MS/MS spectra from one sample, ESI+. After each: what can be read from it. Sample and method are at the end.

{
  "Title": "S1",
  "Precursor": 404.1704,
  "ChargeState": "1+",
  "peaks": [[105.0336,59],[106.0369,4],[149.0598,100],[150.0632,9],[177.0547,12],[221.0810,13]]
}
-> Likely formula C21H22O7 ([M+NH4]+, ion C21H26NO7+). Retention time: 244 s.
Candidates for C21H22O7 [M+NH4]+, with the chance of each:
O=C(OCCOCCOCCOC(=O)c1ccccc1)C(=O)c1ccccc1: 44%
CC(OC(=O)c1ccccc1)C(=O)OCCOCCOC(=O)c1ccccc1 (in silico): 8%
something else: 48%
Fragment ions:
105.0336: C7H5O+
149.0598: C9H9O2+
177.0547: C10H9O3+
221.0810: C12H13O4+ (loss of C9H13NO3)

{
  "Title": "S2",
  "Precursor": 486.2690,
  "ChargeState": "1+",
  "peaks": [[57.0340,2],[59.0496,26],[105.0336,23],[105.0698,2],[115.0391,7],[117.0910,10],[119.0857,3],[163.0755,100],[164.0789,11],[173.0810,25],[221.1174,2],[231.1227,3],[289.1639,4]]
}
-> Likely formula C24H36O9 ([M+NH4]+, ion C24H40NO9+). Retention time: 229 s.
Fragment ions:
59.0496: C3H7O+
105.0336: C7H5O+
115.0391: C5H7O3+
117.0910: C6H13O2+
163.0755: C10H11O2+
173.0810: C8H13O4+

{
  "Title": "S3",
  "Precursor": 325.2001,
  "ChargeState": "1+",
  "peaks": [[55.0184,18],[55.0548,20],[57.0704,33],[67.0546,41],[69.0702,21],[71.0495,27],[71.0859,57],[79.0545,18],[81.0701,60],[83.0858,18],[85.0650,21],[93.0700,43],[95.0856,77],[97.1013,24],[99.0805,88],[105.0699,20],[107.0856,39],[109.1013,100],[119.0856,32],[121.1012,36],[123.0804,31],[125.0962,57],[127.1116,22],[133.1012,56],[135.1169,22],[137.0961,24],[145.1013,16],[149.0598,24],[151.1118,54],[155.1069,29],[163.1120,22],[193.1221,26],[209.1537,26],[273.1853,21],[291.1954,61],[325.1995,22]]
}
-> Best ion formula, uncertain: C18H29O5+. Retention time: 229 s.
Fragment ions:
55.0184: C3H3O+
55.0548: C4H7+
57.0704: C4H9+
67.0546: C5H7+
69.0702: C5H9+
71.0495: C4H7O+
71.0859: C5H11+
79.0545: C6H7+
81.0701: C6H9+
83.0858: C6H11+
85.0650: C5H9O+
93.0700: C7H9+
95.0856: C7H11+
97.1013: C7H13+
99.0805: C6H11O+
105.0699: C8H9+
107.0856: C8H11+
109.1013: C8H13+
119.0856: C9H11+
121.1012: C9H13+
123.0804: C8H11O+
125.0962: C8H13O+
127.1116: C8H15O+ (loss of C10H14O4)
133.1012: C10H13+ (loss of C8H16O5)
135.1169: C10H15+ (loss of C8H14O5)
137.0961: C9H13O+ (loss of C9H16O4)
145.1013: C11H13+ (loss of C7H16O5)
149.0598: C9H9O2+ (loss of C9H20O3)
151.1118: C10H15O+ (loss of C8H14O4)
155.1069: C9H15O2+ (loss of C9H14O3)
163.1120: C11H15O+ (loss of C7H14O4)
193.1221: C12H17O2+ (loss of C6H12O3)
209.1537: C13H21O2+ (loss of C5H8O3)
325.1995: C18H29O5+ (precursor)

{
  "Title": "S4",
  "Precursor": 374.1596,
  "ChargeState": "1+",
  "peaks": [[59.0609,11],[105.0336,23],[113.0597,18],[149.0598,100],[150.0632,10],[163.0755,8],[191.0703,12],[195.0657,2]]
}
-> Likely formula C20H20O6 ([M+NH4]+, ion C20H24NO6+). Retention time: 230 s.
Fragment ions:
105.0336: C7H5O+
113.0597: C6H9O2+
149.0598: C9H9O2+
163.0755: C10H11O2+
191.0703: C11H11O3+ (loss of C9H13NO3)

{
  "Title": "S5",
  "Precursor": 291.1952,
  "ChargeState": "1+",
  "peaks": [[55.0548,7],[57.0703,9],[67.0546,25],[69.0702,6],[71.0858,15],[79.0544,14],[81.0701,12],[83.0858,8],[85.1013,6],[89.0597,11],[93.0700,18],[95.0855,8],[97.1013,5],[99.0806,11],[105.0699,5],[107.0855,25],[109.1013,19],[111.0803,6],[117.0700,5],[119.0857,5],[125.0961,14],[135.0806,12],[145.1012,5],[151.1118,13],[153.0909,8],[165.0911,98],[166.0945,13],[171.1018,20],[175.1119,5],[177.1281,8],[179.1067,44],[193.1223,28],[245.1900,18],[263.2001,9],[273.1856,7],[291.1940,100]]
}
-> Composition C18H27O3+; not identified further. Retention time: 246 s.
Fragment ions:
55.0548: C4H7+
57.0703: C4H9+
67.0546: C5H7+
69.0702: C5H9+
71.0858: C5H11+
79.0544: C6H7+
81.0701: C6H9+
83.0858: C6H11+
85.1013: C6H13+
93.0700: C7H9+ (loss of C11H18O3)
95.0855: C7H11+ (loss of C11H16O3)
97.1013: C7H13+ (loss of C11H14O3)
99.0806: C6H11O+ (loss of C12H16O2)
105.0699: C8H9+ (loss of C10H18O3)
107.0855: C8H11+ (loss of C10H16O3)
109.1013: C8H13+ (loss of C10H14O3)
111.0803: C7H11O+ (loss of C11H16O2)
117.0700: C9H9+ (loss of C9H18O3)
119.0857: C9H11+ (loss of C9H16O3)
125.0961: C8H13O+ (loss of C10H14O2)
135.0806: C9H11O+ (loss of C9H16O2)
145.1012: C11H13+ (loss of C7H14O3)
151.1118: C10H15O+ (loss of C8H12O2)
153.0909: C9H13O2+ (loss of C9H14O)
165.0911: C10H13O2+ (loss of C8H14O)
171.1018: C9H15O3+ (loss of C9H12)
175.1119: C12H15O+ (loss of C6H12O2)
177.1281: C12H17O+ (loss of C6H10O2)
179.1067: C11H15O2+ (loss of C7H12O)
193.1223: C12H17O2+ (loss of C6H10O)
245.1900: C17H25O+ (loss of CH2O2)
263.2001: C17H27O2+ (loss of CO)
273.1856: C18H25O2+ (loss of H2O)
291.1940: C18H27O3+ (precursor)

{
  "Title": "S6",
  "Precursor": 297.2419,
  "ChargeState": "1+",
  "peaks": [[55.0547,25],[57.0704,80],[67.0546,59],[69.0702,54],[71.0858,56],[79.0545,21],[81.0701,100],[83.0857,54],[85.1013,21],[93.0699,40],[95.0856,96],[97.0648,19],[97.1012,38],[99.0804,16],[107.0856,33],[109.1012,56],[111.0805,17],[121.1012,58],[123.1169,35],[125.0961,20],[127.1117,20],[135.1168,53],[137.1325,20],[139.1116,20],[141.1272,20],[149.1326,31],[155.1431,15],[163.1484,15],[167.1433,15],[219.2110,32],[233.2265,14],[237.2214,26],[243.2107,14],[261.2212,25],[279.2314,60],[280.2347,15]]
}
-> Composition C18H33O3+; not identified further. Retention time: 241 s.
Fragment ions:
55.0547: C4H7+
57.0704: C4H9+
67.0546: C5H7+
69.0702: C5H9+
71.0858: C5H11+
79.0545: C6H7+
81.0701: C6H9+
83.0857: C6H11+
85.1013: C6H13+
93.0699: C7H9+
95.0856: C7H11+
97.0648: C6H9O+
97.1012: C7H13+
99.0804: C6H11O+ (loss of C12H22O2)
107.0856: C8H11+ (loss of C10H22O3)
109.1012: C8H13+ (loss of C10H20O3)
111.0805: C7H11O+ (loss of C11H22O2)
121.1012: C9H13+ (loss of C9H20O3)
123.1169: C9H15+ (loss of C9H18O3)
125.0961: C8H13O+ (loss of C10H20O2)
127.1117: C8H15O+ (loss of C10H18O2)
135.1168: C10H15+ (loss of C8H18O3)
137.1325: C10H17+ (loss of C8H16O3)
139.1116: C9H15O+ (loss of C9H18O2)
141.1272: C9H17O+ (loss of C9H16O2)
149.1326: C11H17+ (loss of C7H16O3)
155.1431: C10H19O+ (loss of C8H14O2)
163.1484: C12H19+ (loss of C6H14O3)
167.1433: C11H19O+ (loss of C7H14O2)
219.2110: C16H27+ (loss of C2H6O3)
233.2265: C17H29+ (loss of CH2O2 + H2O)
237.2214: C16H29O+ (loss of C2H4O2)
243.2107: C18H27+ (loss of 3 H2O)
261.2212: C18H29O+ (loss of 2 H2O)
279.2314: C18H31O2+ (loss of H2O)

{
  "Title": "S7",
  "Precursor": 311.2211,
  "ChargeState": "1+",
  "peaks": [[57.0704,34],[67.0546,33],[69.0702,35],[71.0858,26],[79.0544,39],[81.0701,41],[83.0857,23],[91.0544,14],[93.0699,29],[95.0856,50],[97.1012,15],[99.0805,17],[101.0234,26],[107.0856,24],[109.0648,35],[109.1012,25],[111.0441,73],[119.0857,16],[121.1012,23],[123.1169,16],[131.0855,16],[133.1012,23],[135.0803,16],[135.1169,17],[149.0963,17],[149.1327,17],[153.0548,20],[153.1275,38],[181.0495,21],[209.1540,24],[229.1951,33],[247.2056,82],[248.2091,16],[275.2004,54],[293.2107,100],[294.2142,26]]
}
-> Composition C18H31O4+; not identified further. Retention time: 242 s.
Fragment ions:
57.0704: C4H9+
67.0546: C5H7+
69.0702: C5H9+
71.0858: C5H11+
79.0544: C6H7+
81.0701: C6H9+
83.0857: C6H11+
91.0544: C7H7+
93.0699: C7H9+
95.0856: C7H11+
97.1012: C7H13+
99.0805: C6H11O+
101.0234: C4H5O3+
107.0856: C8H11+
109.0648: C7H9O+
109.1012: C8H13+
111.0441: C6H7O2+
119.0857: C9H11+ (loss of C9H20O4)
121.1012: C9H13+ (loss of C9H18O4)
123.1169: C9H15+ (loss of C9H16O4)
131.0855: C10H11+ (loss of C8H20O4)
133.1012: C10H13+ (loss of C8H18O4)
135.0803: C9H11O+ (loss of C9H20O3)
135.1169: C10H15+ (loss of C8H16O4)
149.0963: C10H13O+ (loss of C8H18O3)
149.1327: C11H17+ (loss of C7H14O4)
153.0548: C8H9O3+ (loss of C10H22O)
153.1275: C10H17O+ (loss of C8H14O3)
209.1540: C13H21O2+ (loss of C5H10O2)
229.1951: C17H25+ (loss of CH6O4)
247.2056: C17H27O+ (loss of CH2O2 + H2O)
275.2004: C18H27O2+ (loss of 2 H2O)
293.2107: C18H29O3+ (loss of H2O)

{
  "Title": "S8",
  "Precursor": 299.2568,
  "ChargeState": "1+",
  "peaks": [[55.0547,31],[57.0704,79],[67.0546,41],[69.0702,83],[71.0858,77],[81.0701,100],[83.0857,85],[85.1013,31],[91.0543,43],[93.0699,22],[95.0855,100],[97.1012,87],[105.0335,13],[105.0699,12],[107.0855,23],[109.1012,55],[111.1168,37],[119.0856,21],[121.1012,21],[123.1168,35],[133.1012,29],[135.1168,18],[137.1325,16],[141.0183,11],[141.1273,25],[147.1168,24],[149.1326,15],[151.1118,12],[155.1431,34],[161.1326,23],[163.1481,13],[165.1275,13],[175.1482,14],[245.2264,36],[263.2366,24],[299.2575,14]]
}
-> Composition C18H35O3+; not identified further. Class: Fatty Acyls. Retention time: 231 s.
Fragment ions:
55.0547: C4H7+
57.0704: C4H9+
67.0546: C5H7+
69.0702: C5H9+
71.0858: C5H11+
81.0701: C6H9+
83.0857: C6H11+
85.1013: C6H13+
91.0543: C7H7+
93.0699: C7H9+
95.0855: C7H11+
97.1012: C7H13+
105.0699: C8H9+ (loss of C10H26O3)
107.0855: C8H11+ (loss of C10H24O3)
109.1012: C8H13+ (loss of C10H22O3)
111.1168: C8H15+ (loss of C10H20O3)
119.0856: C9H11+ (loss of C9H24O3)
121.1012: C9H13+ (loss of C9H22O3)
123.1168: C9H15+ (loss of C9H20O3)
133.1012: C10H13+ (loss of C8H22O3)
135.1168: C10H15+ (loss of C8H20O3)
137.1325: C10H17+ (loss of C8H18O3)
141.1273: C9H17O+ (loss of C9H18O2)
147.1168: C11H15+ (loss of C7H20O3)
149.1326: C11H17+ (loss of C7H18O3)
151.1118: C10H15O+ (loss of C8H20O2)
155.1431: C10H19O+ (loss of C8H16O2)
161.1326: C12H17+ (loss of C6H18O3)
163.1481: C12H19+ (loss of C6H16O3)
245.2264: C18H29+ (loss of 3 H2O)
263.2366: C18H31O+ (loss of 2 H2O)
299.2575: C18H35O3+ (precursor)

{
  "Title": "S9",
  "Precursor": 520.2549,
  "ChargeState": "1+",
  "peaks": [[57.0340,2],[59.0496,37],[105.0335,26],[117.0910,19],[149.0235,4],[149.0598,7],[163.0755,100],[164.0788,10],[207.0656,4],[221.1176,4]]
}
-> Likely formula C27H34O9 ([M+NH4]+, ion C27H38NO9+). Class: Benzene and substituted derivatives. Retention time: 240 s.
Fragment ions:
59.0496: C3H7O+
105.0335: C7H5O+
117.0910: C6H13O2+
149.0598: C9H9O2+
163.0755: C10H11O2+
221.1176: C13H17O3+

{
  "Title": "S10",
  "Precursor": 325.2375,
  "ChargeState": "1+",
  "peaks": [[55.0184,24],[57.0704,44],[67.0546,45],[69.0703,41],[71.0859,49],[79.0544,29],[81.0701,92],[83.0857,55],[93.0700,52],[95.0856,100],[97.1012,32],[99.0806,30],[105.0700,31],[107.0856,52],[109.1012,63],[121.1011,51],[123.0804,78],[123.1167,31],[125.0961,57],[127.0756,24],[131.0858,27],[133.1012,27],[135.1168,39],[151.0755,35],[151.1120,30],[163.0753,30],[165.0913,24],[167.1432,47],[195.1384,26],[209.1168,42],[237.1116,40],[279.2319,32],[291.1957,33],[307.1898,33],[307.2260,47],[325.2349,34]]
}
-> Best ion formula, uncertain: C19H33O4+. Retention time: 238 s.
Fragment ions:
55.0184: C3H3O+
57.0704: C4H9+
67.0546: C5H7+
69.0703: C5H9+
71.0859: C5H11+
79.0544: C6H7+
81.0701: C6H9+
83.0857: C6H11+
93.0700: C7H9+
95.0856: C7H11+
97.1012: C7H13+
99.0806: C6H11O+
105.0700: C8H9+
107.0856: C8H11+
109.1012: C8H13+
121.1011: C9H13+
123.0804: C8H11O+
123.1167: C9H15+
125.0961: C8H13O+
127.0756: C7H11O2+ (loss of C12H22O2)
131.0858: C10H11+ (loss of C9H22O4)
133.1012: C10H13+ (loss of C9H20O4)
135.1168: C10H15+ (loss of C9H18O4)
151.0755: C9H11O2+ (loss of C10H22O2)
151.1120: C10H15O+ (loss of C9H18O3)
163.0753: C10H11O2+ (loss of C9H22O2)
165.0913: C10H13O2+ (loss of C9H20O2)
167.1432: C11H19O+ (loss of C8H14O3)
195.1384: C12H19O2+ (loss of C7H14O2)
209.1168: C12H17O3+ (loss of C7H16O)
279.2319: C18H31O2+ (loss of CH2O2)
291.1957: C18H27O3+ (loss of CH6O)
307.2260: C19H31O3+ (loss of H2O)
325.2349: C19H33O4+ (precursor)

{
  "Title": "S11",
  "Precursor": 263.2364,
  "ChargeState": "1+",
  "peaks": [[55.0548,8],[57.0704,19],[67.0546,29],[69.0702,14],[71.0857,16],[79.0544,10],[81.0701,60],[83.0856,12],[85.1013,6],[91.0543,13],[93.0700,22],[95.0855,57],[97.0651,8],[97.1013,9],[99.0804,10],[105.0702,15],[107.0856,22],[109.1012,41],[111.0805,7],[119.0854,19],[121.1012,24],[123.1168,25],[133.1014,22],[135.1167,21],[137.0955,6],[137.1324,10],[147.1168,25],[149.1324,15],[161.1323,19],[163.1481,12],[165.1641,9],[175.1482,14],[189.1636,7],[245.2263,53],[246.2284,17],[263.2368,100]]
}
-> Composition C18H31O+; not identified further. Class: Fatty Acyls. Retention time: 237 s.
Fragment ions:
55.0548: C4H7+
57.0704: C4H9+
67.0546: C5H7+ (loss of C13H24O)
69.0702: C5H9+ (loss of C13H22O)
71.0857: C5H11+ (loss of C13H20O)
79.0544: C6H7+ (loss of C12H24O)
81.0701: C6H9+ (loss of C12H22O)
83.0856: C6H11+ (loss of C12H20O)
85.1013: C6H13+ (loss of C12H18O)
91.0543: C7H7+ (loss of C11H24O)
93.0700: C7H9+ (loss of C11H22O)
95.0855: C7H11+ (loss of C11H20O)
97.0651: C6H9O+ (loss of C12H22)
97.1013: C7H13+ (loss of C11H18O)
99.0804: C6H11O+ (loss of C12H20)
105.0702: C8H9+ (loss of C10H22O)
107.0856: C8H11+ (loss of C10H20O)
109.1012: C8H13+ (loss of C10H18O)
111.0805: C7H11O+ (loss of C11H20)
119.0854: C9H11+ (loss of C9H20O)
121.1012: C9H13+ (loss of C9H18O)
123.1168: C9H15+ (loss of C9H16O)
133.1014: C10H13+ (loss of C8H18O)
135.1167: C10H15+ (loss of C8H16O)
137.0955: C9H13O+ (loss of C9H18)
137.1324: C10H17+ (loss of C8H14O)
147.1168: C11H15+ (loss of C7H16O)
149.1324: C11H17+ (loss of C7H14O)
161.1323: C12H17+ (loss of C6H14O)
163.1481: C12H19+ (loss of C6H12O)
165.1641: C12H21+ (loss of C6H10O)
175.1482: C13H19+ (loss of C5H12O)
189.1636: C14H21+ (loss of C4H10O)
245.2263: C18H29+ (loss of H2O)
263.2368: C18H31O+ (precursor)

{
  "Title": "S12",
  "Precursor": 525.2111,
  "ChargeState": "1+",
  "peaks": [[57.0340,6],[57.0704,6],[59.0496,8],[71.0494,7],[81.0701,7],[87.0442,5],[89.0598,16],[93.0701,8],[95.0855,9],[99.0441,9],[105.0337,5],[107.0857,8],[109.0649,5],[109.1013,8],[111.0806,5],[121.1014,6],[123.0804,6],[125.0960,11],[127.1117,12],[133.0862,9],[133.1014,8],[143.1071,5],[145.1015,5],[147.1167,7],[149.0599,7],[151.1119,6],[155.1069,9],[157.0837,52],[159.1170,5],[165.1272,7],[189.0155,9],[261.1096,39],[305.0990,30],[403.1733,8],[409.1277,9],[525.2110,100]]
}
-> Likely formula C27H34O9 ([M+Na]+, ion C27H34NaO9+). Retention time: 240 s.
Fragment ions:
57.0340: C3H5O+
57.0704: C4H9+
59.0496: C3H7O+
71.0494: C4H7O+
81.0701: C6H9+
87.0442: C4H7O2+
89.0598: C4H9O2+
93.0701: C7H9+
95.0855: C7H11+
99.0441: C5H7O2+
105.0337: C7H5O+
107.0857: C8H11+
109.0649: C7H9O+
109.1013: C8H13+
111.0806: C7H11O+
121.1014: C9H13+
123.0804: C8H11O+
125.0960: C8H13O+
127.1117: C8H15O+
133.0862: C6H13O3+
133.1014: C10H13+
143.1071: C8H15O2+
145.1015: C11H13+
147.1167: C11H15+
149.0599: C9H9O2+
151.1119: C10H15O+
155.1069: C9H15O2+
157.0837: C6H14NaO3+
159.1170: C12H15+
165.1272: C11H17O+
189.0155: C8H6NaO4+
261.1096: C13H18NaO4+
305.0990: C14H18NaO6+
409.1277: C21H22NaO7+ (loss of C6H12O2)
525.2110: C27H34NaO9+ (precursor)

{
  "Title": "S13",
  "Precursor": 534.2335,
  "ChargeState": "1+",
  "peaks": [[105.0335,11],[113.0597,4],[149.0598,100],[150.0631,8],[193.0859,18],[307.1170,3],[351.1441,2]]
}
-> Likely formula C27H32O10 ([M+NH4]+, ion C27H36NO10+). Class: Benzene and substituted derivatives. Retention time: 245 s.
Candidates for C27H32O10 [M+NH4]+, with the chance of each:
O=C(CCCC(=O)OCCOCCOC(=O)c1ccccc1)OCCOCCOC(=O)c1ccccc1 (in silico): 20%
something else: 80%
Fragment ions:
105.0335: C7H5O+
113.0597: C6H9O2+
149.0598: C9H9O2+
193.0859: C11H13O3+

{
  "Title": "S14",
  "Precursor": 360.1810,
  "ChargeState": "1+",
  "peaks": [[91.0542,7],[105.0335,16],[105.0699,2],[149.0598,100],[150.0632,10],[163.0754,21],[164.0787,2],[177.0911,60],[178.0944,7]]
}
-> Likely formula C20H22O5 ([M+NH4]+, ion C20H26NO5+). Class: Benzene and substituted derivatives. Retention time: 242 s.
Candidates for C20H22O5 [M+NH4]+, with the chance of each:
O=C(CCc1ccccc1)OCCOCCOC(=O)c1ccccc1 (in silico): 17%
Di(propylene glycol) dibenzoate, CC(COCC(C)OC(=O)c1ccccc1)OC(=O)c1ccccc1: 6%
something else: 77%
Fragment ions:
91.0542: C7H7+
105.0335: C7H5O+
149.0598: C9H9O2+
163.0754: C10H11O2+ (loss of C10H15NO3)
177.0911: C11H13O2+ (loss of C9H13NO3)

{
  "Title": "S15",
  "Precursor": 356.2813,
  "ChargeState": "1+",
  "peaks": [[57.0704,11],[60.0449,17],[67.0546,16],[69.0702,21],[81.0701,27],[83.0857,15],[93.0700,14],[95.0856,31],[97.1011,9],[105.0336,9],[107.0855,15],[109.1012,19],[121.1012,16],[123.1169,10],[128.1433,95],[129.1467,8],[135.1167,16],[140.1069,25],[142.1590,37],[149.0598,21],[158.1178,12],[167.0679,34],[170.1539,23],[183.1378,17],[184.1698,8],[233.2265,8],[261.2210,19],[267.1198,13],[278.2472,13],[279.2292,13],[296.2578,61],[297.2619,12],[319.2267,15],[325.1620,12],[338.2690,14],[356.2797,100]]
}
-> Likely formula C20H37NO4 ([M+H]+, ion C20H38NO4+). Retention time: 236 s.
Fragment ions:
57.0704: C4H9+
60.0449: C2H6NO+
67.0546: C5H7+
69.0702: C5H9+
81.0701: C6H9+
83.0857: C6H11+
93.0700: C7H9+
95.0856: C7H11+
97.1011: C7H13+
105.0336: C7H5O+
107.0855: C8H11+
109.1012: C8H13+
121.1012: C9H13+
123.1169: C9H15+
128.1433: C8H18N+
135.1167: C10H15+
140.1069: C8H14NO+
142.1590: C9H20N+
149.0598: C9H9O2+
158.1178: C8H16NO2+ (loss of C12H22O2)
170.1539: C10H20NO+ (loss of C10H18O3)
183.1378: C11H19O2+ (loss of C9H19NO2)
184.1698: C11H22NO+ (loss of C9H16O3)
233.2265: C17H29+ (loss of C3H9NO4)
261.2210: C18H29O+ (loss of C2H9NO3)
278.2472: C18H32NO+ (loss of C2H6O3)
296.2578: C18H34NO2+ (loss of C2H4O2)
338.2690: C20H36NO3+ (loss of H2O)
356.2797: C20H38NO4+ (precursor)

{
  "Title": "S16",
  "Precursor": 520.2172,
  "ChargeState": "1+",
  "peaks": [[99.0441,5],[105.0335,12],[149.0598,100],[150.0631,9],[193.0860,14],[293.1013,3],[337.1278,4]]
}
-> Likely formula C26H30O10 ([M+NH4]+, ion C26H34NO10+). Class: Benzene and substituted derivatives. Retention time: 235 s.
Candidates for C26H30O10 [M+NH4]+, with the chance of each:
O=C(CCC(=O)OCCOCCOC(=O)c1ccccc1)OCCOCCOC(=O)c1ccccc1 (in silico): 23%
something else: 77%
Fragment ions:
99.0441: C5H7O2+
105.0335: C7H5O+
149.0598: C9H9O2+
193.0860: C11H13O3+
337.1278: C17H21O7+ (loss of C9H13NO3)

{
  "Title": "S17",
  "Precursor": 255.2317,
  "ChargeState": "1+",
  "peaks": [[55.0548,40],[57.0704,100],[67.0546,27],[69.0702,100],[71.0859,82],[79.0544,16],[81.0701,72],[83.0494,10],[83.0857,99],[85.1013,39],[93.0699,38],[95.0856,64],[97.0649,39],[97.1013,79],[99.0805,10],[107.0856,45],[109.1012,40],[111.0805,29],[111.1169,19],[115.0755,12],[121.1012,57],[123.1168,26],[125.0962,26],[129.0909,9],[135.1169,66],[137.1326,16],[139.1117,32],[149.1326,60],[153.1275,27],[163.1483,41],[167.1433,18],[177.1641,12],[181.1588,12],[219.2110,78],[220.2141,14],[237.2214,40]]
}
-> Composition C16H31O2+; not identified further. Class: Fatty Acyls. Retention time: 241 s.
Fragment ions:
55.0548: C4H7+
57.0704: C4H9+ (loss of C12H22O2)
67.0546: C5H7+ (loss of C11H24O2)
69.0702: C5H9+ (loss of C11H22O2)
71.0859: C5H11+ (loss of C11H20O2)
79.0544: C6H7+ (loss of C10H24O2)
81.0701: C6H9+ (loss of C10H22O2)
83.0494: C5H7O+ (loss of C11H24O)
83.0857: C6H11+ (loss of C10H20O2)
85.1013: C6H13+ (loss of C10H18O2)
93.0699: C7H9+ (loss of C9H22O2)
95.0856: C7H11+ (loss of C9H20O2)
97.0649: C6H9O+ (loss of C10H22O)
97.1013: C7H13+ (loss of C9H18O2)
99.0805: C6H11O+ (loss of C10H20O)
107.0856: C8H11+ (loss of C8H20O2)
109.1012: C8H13+ (loss of C8H18O2)
111.0805: C7H11O+ (loss of C9H20O)
111.1169: C8H15+ (loss of C8H16O2)
115.0755: C6H11O2+ (loss of C10H20)
121.1012: C9H13+ (loss of C7H18O2)
123.1168: C9H15+ (loss of C7H16O2)
125.0962: C8H13O+ (loss of C8H18O)
129.0909: C7H13O2+ (loss of C9H18)
135.1169: C10H15+ (loss of C6H16O2)
137.1326: C10H17+ (loss of C6H14O2)
139.1117: C9H15O+ (loss of C7H16O)
153.1275: C10H17O+ (loss of C6H14O)
167.1433: C11H19O+ (loss of C5H12O)
177.1641: C13H21+ (loss of C3H10O2)
181.1588: C12H21O+ (loss of C4H10O)
219.2110: C16H27+ (loss of 2 H2O)
237.2214: C16H29O+ (loss of H2O)

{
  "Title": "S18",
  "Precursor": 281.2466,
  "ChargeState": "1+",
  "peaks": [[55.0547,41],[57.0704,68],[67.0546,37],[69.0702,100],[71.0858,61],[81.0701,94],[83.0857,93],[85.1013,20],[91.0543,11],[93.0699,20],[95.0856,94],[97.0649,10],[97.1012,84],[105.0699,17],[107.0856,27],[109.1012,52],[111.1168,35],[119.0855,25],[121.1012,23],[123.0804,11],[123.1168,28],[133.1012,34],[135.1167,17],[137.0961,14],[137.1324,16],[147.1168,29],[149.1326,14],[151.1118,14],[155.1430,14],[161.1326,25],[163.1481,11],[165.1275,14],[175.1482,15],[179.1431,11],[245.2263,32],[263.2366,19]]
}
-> Composition C18H33O2+; not identified further. Class: Fatty Acyls. Retention time: 235 s.
Fragment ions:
55.0547: C4H7+
57.0704: C4H9+
67.0546: C5H7+
69.0702: C5H9+
71.0858: C5H11+
81.0701: C6H9+
83.0857: C6H11+ (loss of C12H22O2)
85.1013: C6H13+ (loss of C12H20O2)
91.0543: C7H7+ (loss of C11H26O2)
93.0699: C7H9+ (loss of C11H24O2)
95.0856: C7H11+ (loss of C11H22O2)
97.0649: C6H9O+ (loss of C12H24O)
97.1012: C7H13+ (loss of C11H20O2)
105.0699: C8H9+ (loss of C10H24O2)
107.0856: C8H11+ (loss of C10H22O2)
109.1012: C8H13+ (loss of C10H20O2)
111.1168: C8H15+ (loss of C10H18O2)
119.0855: C9H11+ (loss of C9H22O2)
121.1012: C9H13+ (loss of C9H20O2)
123.0804: C8H11O+ (loss of C10H22O)
123.1168: C9H15+ (loss of C9H18O2)
133.1012: C10H13+ (loss of C8H20O2)
135.1167: C10H15+ (loss of C8H18O2)
137.0961: C9H13O+ (loss of C9H20O)
137.1324: C10H17+ (loss of C8H16O2)
147.1168: C11H15+ (loss of C7H18O2)
149.1326: C11H17+ (loss of C7H16O2)
151.1118: C10H15O+ (loss of C8H18O)
155.1430: C10H19O+ (loss of C8H14O)
163.1481: C12H19+ (loss of C6H14O2)
165.1275: C11H17O+ (loss of C7H16O)
179.1431: C12H19O+ (loss of C6H14O)
245.2263: C18H29+ (loss of 2 H2O)
263.2366: C18H31O+ (loss of H2O)

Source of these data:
Organism or sample type: Homo sapiens
Acquired on: Q Exactive
This injection: extract: ethanol-water (9:1); material: arm skin swab; time: day 1; method: C18 reverse phase, positive ESI, Q Exactive
Keywords: SEED, untargeted metabolomics, fecal
